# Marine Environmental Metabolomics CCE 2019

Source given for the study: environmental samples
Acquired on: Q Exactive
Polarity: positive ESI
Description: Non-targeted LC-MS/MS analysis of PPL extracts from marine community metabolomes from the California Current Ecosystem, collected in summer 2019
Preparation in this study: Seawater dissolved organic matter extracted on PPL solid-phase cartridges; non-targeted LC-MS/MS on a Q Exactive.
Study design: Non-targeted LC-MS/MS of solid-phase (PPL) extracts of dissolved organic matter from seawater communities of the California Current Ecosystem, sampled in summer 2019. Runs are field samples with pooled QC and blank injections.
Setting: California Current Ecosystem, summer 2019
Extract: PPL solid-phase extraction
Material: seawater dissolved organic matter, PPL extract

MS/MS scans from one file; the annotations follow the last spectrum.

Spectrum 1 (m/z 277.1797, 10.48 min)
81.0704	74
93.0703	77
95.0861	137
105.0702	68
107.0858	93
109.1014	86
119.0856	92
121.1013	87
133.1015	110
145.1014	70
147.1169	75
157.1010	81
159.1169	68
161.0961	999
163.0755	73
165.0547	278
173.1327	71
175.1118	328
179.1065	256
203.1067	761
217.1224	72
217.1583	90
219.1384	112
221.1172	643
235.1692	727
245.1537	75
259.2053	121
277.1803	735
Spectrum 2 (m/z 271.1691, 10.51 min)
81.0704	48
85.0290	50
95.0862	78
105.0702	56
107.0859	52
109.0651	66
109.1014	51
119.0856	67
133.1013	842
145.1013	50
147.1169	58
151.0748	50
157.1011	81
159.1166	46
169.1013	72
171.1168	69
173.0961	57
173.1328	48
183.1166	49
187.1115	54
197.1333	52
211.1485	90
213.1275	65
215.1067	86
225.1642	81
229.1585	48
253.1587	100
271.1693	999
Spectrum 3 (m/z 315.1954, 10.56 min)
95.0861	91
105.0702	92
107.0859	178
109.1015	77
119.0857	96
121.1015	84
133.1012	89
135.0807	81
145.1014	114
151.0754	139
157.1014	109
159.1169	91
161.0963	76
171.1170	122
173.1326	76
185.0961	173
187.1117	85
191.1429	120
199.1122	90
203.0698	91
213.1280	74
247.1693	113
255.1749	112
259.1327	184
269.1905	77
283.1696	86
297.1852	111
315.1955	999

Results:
1 (277.1797): The ion is C17H25O3+.
Peak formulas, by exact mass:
  277.1803 = C17H25O3+ precursor
  245.1537 = C16H21O2+ (CH4O lost)
  235.1692 = C15H23O2+ (C2H2O lost)
  221.1172 = C13H17O3+ (C4H8 lost)
  219.1384 = C14H19O2+ (C3H6O lost)
  217.1583 = C15H21O+ (C2H4O2 lost)
  217.1224 = C14H17O2+ (C3H8O lost)
  203.1067 = C13H15O2+ (C4H10O lost)
  179.1065 = C11H15O2+ (C6H10O lost)
  175.1118 = C12H15O+ (C5H10O2 lost)
  173.1327 = C13H17+ (C4H8O3 lost)
  165.0547 = C9H9O3+ (C8H16 lost)
  163.0755 = C10H11O2+ (C7H14O lost)
  147.1169 = C11H15+ (C6H10O3 lost)
  119.0856 = C9H11+ (C8H14O3 lost)
  109.1014 = C8H13+ (C9H12O3 lost)
  107.0858 = C8H11+ (C9H14O3 lost)
  105.0702 = C8H9+ (C9H16O3 lost)
  95.0861 = C7H11+ (C10H14O3 lost)
  93.0703 = C7H9+ (C10H16O3 lost)
  81.0704 = C6H9+ (C11H16O3 lost)
2 (271.1691): The ion is C18H23O2+.
Peak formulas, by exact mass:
  271.1693 = C18H23O2+ precursor
  253.1587 = C18H21O+ (H2O lost)
  229.1585 = C16H21O+ (C2H2O lost)
  225.1642 = C17H21+ (CH2O2 lost)
  215.1067 = C14H15O2+ (C4H8 lost)
  213.1275 = C15H17O+ (C3H6O lost)
  211.1485 = C16H19+ (C2H4O2 lost)
  197.1333 = C15H17+ (C3H6O2 lost)
  187.1115 = C13H15O+ (C5H8O lost)
  183.1166 = C14H15+ (C4H8O2 lost)
  173.1328 = C13H17+ (C5H6O2 lost)
  171.1168 = C13H15+ (C5H8O2 lost)
  169.1013 = C13H13+ (C5H10O2 lost)
  151.0748 = C9H11O2+ (C9H12 lost)
  147.1169 = C11H15+ (C7H8O2 lost)
  119.0856 = C9H11+ (C9H12O2 lost)
  109.1014 = C8H13+ (C10H10O2 lost)
  109.0651 = C7H9O+ (C11H14O lost)
  107.0859 = C8H11+ (C10H12O2 lost)
  105.0702 = C8H9+ (C10H14O2 lost)
  95.0862 = C7H11+ (C11H12O2 lost)
  85.0290 = C4H5O2+ (C14H18 lost)
  81.0704 = C6H9+ (C12H14O2 lost)
3 (315.1954): The ion is C20H27O3+.
Peak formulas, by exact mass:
  315.1955 = C20H27O3+ precursor
  297.1852 = C20H25O2+ (H2O lost)
  283.1696 = C19H23O2+ (CH4O lost)
  269.1905 = C19H25O+ (CH2O2 lost)
  259.1327 = C16H19O3+ (C4H8 lost)
  255.1749 = C18H23O+ (C2H4O2 lost)
  247.1693 = C16H23O2+ (C4H4O lost)
  213.1280 = C15H17O+ (C5H10O2 lost)
  203.0698 = C12H11O3+ (C8H16 lost)
  199.1122 = C14H15O+ (C6H12O2 lost)
  191.1429 = C13H19O+ (C7H8O2 lost)
  187.1117 = C13H15O+ (C7H12O2 lost)
  185.0961 = C13H13O+ (C7H14O2 lost)
  173.1326 = C13H17+ (C7H10O3 lost)
  171.1170 = C13H15+ (C7H12O3 lost)
  151.0754 = C9H11O2+ (C11H16O lost)
  135.0807 = C9H11O+ (C11H16O2 lost)
  119.0857 = C9H11+ (C11H16O3 lost)
  109.1015 = C8H13+
  107.0859 = C8H11+
  105.0702 = C8H9+
  95.0861 = C7H11+
